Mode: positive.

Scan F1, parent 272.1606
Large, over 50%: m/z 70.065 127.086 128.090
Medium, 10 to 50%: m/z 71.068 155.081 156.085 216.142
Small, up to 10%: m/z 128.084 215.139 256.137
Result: Composition C12H22N3O4+; not identified further. Class: Polypeptides. Possibly formed in the source. (p = 0.99). Elutes at 1.8 min.
Peak formulas, by exact mass: 70.065 = C4H8N+; 127.086 = C6H11N2O+; 155.081 = C7H11N2O2+; 215.139 = C10H19N2O3+ (loss of C2H3NO)

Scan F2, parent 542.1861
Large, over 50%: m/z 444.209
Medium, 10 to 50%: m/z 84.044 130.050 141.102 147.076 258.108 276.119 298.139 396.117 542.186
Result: Ion C18H33N5O12P+, likely [M+H]+ of C18H32N5O12P; structure open. (p = 1.00). Elutes at 1.9 min.
Peak formulas, by exact mass: 84.044 = C4H6NO+; 130.050 = C5H8NO3+; 141.102 = C7H13N2O+; 147.076 = C5H11N2O3+; 258.108 = C10H16N3O5+; 276.119 = C10H18N3O6+; 298.139 = C13H20N3O5+; 396.117 = C13H23N3O9P+; 444.209 = C18H30N5O8+ (loss of H3PO4); 542.186 = precursor

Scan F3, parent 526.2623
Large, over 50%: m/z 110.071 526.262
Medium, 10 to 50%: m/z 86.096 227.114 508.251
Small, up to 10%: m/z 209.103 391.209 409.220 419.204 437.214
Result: Ion C22H36N7O8+, likely [M+H]+ of C22H35N7O8; structure open. (p = 0.98). Elutes at 1.9 min.
Peak formulas, by exact mass: 86.096 = C5H12N+; 110.071 = C5H8N3+; 209.103 = C9H13N4O2+; 227.114 = C9H15N4O3+; 391.209 = C18H27N6O4+; 409.220 = C18H29N6O5+; 419.204 = C19H27N6O5+; 437.214 = C19H29N6O6+ (loss of C3H7NO2); 508.251 = C22H34N7O7+ (loss of H2O); 526.262 = precursor
Candidates for C22H35N7O8 [M+H]+, with the chance of each: CCC(C)C(NC(=O)CNC(=O)C(N)CCC(=O)O)C(=O)NC(Cc1cnc[nH]1)C(=O)NC(C)C(=O)O (in silico) 14%; CC(C)CC(NC(=O)CNC(=O)C(N)CCC(=O)O)C(=O)NC(Cc1cnc[nH]1)C(=O)NC(C)C(=O)O 8%; something else 78%

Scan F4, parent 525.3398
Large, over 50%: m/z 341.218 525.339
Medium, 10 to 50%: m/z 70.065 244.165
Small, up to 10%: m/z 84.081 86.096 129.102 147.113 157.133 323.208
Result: Ion C25H45N6O6+, likely [M+H]+ of C25H44N6O6; structure open. Class: Polypeptides. (p = 0.98). Elutes at 1.9 min.
Peak formulas, by exact mass: 70.065 = C4H8N+; 84.081 = C5H10N+; 86.096 = C5H12N+; 129.102 = C6H13N2O+; 147.113 = C6H15N2O2+; 157.133 = C8H17N2O+; 244.165 = C11H22N3O3+; 323.208 = C16H27N4O3+; 341.218 = C16H29N4O4+; 525.339 = precursor
Candidates for C25H44N6O6 [M+H]+, with the chance of each: CCC(C)C(NC(=O)C(C)N)C(=O)N1CCCC1C(=O)N1CCCC1C(=O)NC(CCCCN)C(=O)O (in silico) 15%; CC(C)CC(NC(=O)C(C)N)C(=O)N1CCCC1C(=O)N1CCCC1C(=O)NC(CCCCN)C(=O)O (in silico) 9%; something else 76%

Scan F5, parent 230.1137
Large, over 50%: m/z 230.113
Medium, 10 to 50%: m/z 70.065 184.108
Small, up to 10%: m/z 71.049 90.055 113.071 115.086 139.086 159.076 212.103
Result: Composition C9H16N3O4+; not identified further. Possibly formed in the source. (p = 0.99). Elutes at 1.8 min.
Peak formulas, by exact mass: 70.065 = C4H8N+; 71.049 = C4H7O+; 90.055 = C3H8NO2+; 113.071 = C5H9N2O+; 115.086 = C5H11N2O+; 139.086 = C7H11N2O+ (loss of C2H5NO3); 159.076 = C6H11N2O3+ (loss of C3H5NO); 184.108 = C8H14N3O2+ (loss of CH2O2); 212.103 = C9H14N3O3+ (loss of H2O); 230.113 = precursor

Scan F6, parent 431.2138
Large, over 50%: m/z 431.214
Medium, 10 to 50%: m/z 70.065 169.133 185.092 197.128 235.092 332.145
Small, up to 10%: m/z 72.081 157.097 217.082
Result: Ion C18H31N4O8+, likely [M+H]+ of C18H30N4O8; structure open. (p = 0.97). Elutes at 1.9 min.
Peak formulas, by exact mass: 70.065 = C4H8N+; 72.081 = C4H10N+; 157.097 = C7H13N2O2+; 169.133 = C9H17N2O+; 185.092 = C8H13N2O3+; 197.128 = C10H17N2O2+; 217.082 = C8H13N2O5+; 235.092 = C8H15N2O6+; 332.145 = C13H22N3O7+ (loss of C5H9NO); 431.214 = precursor
Candidates for C18H30N4O8 [M+H]+, with the chance of each: CC(C)C(N)C(=O)N1CCCC1C(=O)NC(CO)C(=O)NC(CCC(=O)O)C(=O)O (in silico) 20%; something else 80%

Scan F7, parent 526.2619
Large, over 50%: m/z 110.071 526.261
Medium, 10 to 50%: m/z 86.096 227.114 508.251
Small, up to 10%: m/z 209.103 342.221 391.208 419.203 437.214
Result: Ion C22H36N7O8+, likely [M+H]+ of C22H35N7O8; structure open. Class: Polypeptides. (p = 0.97). Elutes at 1.9 min.
Peak formulas, by exact mass: 86.096 = C5H12N+; 110.071 = C5H8N3+; 209.103 = C9H13N4O2+; 227.114 = C9H15N4O3+; 391.208 = C18H27N6O4+; 419.203 = C19H27N6O5+; 437.214 = C19H29N6O6+ (loss of C3H7NO2); 508.251 = C22H34N7O7+ (loss of H2O); 526.261 = precursor
Candidates for C22H35N7O8 [M+H]+, with the chance of each: CCC(C)C(NC(=O)CNC(=O)C(N)CCC(=O)O)C(=O)NC(Cc1cnc[nH]1)C(=O)NC(C)C(=O)O (in silico) 14%; CC(C)CC(NC(=O)CNC(=O)C(N)CCC(=O)O)C(=O)NC(Cc1cnc[nH]1)C(=O)NC(C)C(=O)O 8%; something else 78%

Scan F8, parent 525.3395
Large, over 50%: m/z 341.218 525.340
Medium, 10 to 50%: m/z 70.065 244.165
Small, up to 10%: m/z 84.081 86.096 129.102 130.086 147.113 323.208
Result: Ion C25H45N6O6+, likely [M+H]+ of C25H44N6O6; structure open. (p = 0.99). Elutes at 2.0 min.
Peak formulas, by exact mass: 70.065 = C4H8N+; 84.081 = C5H10N+; 86.096 = C5H12N+; 129.102 = C6H13N2O+; 130.086 = C6H12NO2+; 147.113 = C6H15N2O2+; 244.165 = C11H22N3O3+; 323.208 = C16H27N4O3+; 341.218 = C16H29N4O4+; 525.340 = precursor
Candidates for C25H44N6O6 [M+H]+, with the chance of each: CCC(C)C(NC(=O)C(C)N)C(=O)N1CCCC1C(=O)N1CCCC1C(=O)NC(CCCCN)C(=O)O (in silico) 15%; CC(C)CC(NC(=O)C(C)N)C(=O)N1CCCC1C(=O)N1CCCC1C(=O)NC(CCCCN)C(=O)O (in silico) 9%; something else 76%

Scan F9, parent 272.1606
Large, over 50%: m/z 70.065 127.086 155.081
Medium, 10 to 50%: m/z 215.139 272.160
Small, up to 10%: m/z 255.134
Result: Composition C12H22N3O4+; not identified further. Possibly formed in the source. (p = 1.00). Elutes at 1.9 min.
Peak formulas, by exact mass: 70.065 = C4H8N+; 127.086 = C6H11N2O+; 155.081 = C7H11N2O2+; 215.139 = C10H19N2O3+ (loss of C2H3NO); 255.134 = C12H19N2O4+ (loss of NH3); 272.160 = precursor

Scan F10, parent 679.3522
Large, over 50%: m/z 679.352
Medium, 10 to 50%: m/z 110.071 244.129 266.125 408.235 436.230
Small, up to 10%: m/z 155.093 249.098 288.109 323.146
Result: Ion C29H47N10O9+, likely [M+H]+ of C29H46N10O9; structure open. Class: Polypeptides. (p = 0.96). Elutes at 2.0 min.
Peak formulas, by exact mass: 110.071 = C5H8N3+; 155.093 = C6H11N4O+; 244.129 = C10H18N3O4+; 249.098 = C11H13N4O3+; 266.125 = C11H16N5O3+; 288.109 = C13H14N5O3+; 323.146 = C13H19N6O4+; 408.235 = C18H30N7O4+; 436.230 = C19H30N7O5+; 679.352 = precursor
Candidates for C29H46N10O9 [M+H]+, with the chance of each: CC(C)CC(NC(=O)CNC(=O)C(CCC(N)=O)NC(=O)C(N)Cc1cnc[nH]1)C(=O)N1CCCC1C(=O)NC(CCC(N)=O)C(=O)O 46%; CCC(C)C(NC(=O)CNC(=O)C(CCC(N)=O)NC(=O)C(N)Cc1cnc[nH]1)C(=O)N1CCCC1C(=O)NC(CCC(N)=O)C(=O)O (in silico) 5%; something else 49%

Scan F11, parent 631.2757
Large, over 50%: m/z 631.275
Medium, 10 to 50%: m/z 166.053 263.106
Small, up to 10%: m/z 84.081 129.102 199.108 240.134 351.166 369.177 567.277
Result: Ion C26H43N6O10S+, likely [M+H]+ of C26H42N6O10S; structure open. (p = 0.92). Elutes at 2.0 min.
Peak formulas, by exact mass: 84.081 = C5H10N+; 129.102 = C6H13N2O+; 166.053 = C5H12NO3S+; 199.108 = C9H15N2O3+; 240.134 = C11H18N3O3+; 351.166 = C16H23N4O5+; 369.177 = C16H25N4O6+; 567.277 = C25H39N6O9+ (loss of CH4OS); 631.275 = precursor
Candidates for C26H42N6O10S [M+H]+, with the chance of each: CS(=O)CCC(NC(=O)C1CCCN1C(=O)C(CCC(=O)O)NC(=O)C(CCCCN)NC(=O)C1CCC(=O)N1)C(=O)O (in silico) 21%; something else 79%

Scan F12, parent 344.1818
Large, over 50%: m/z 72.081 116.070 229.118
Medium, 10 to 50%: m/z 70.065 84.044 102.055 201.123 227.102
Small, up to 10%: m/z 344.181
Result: Ion C15H26N3O6+, likely [M+H]+ of C15H25N3O6; structure open. (p = 1.00). Elutes at 1.9 min.
Peak formulas, by exact mass: 70.065 = C4H8N+; 72.081 = C4H10N+; 84.044 = C4H6NO+; 102.055 = C4H8NO2+; 116.070 = C5H10NO2+; 201.123 = C9H17N2O3+; 227.102 = C10H15N2O4+; 229.118 = C10H17N2O4+; 344.181 = precursor
Candidates for C15H25N3O6 [M+H]+, with the chance of each: Val-Glu-Pro, CC(C)C(N)C(=O)NC(CCC(=O)O)C(=O)N1CCCC1C(=O)O 38%; Glu-Val-Pro, CC(C)C(NC(=O)C(N)CCC(=O)O)C(=O)N1CCCC1C(=O)O 11%; something else 51%

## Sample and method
Organism or sample type: Escherichia coli
Acquired on: Orbitrap Fusion Lumos
Preparation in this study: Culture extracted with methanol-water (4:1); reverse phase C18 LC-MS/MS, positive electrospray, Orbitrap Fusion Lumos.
Run details: strain: BL21(DE3); extract: methanol-water (4:1); method: C18 reverse phase, positive ESI, Orbitrap Fusion Lumos; material: bacterial culture; genotype: expressing Bifidobacterium bile salt hydrolase; bile acid set: unconjugated (CD); treatment: untreated
Dataset: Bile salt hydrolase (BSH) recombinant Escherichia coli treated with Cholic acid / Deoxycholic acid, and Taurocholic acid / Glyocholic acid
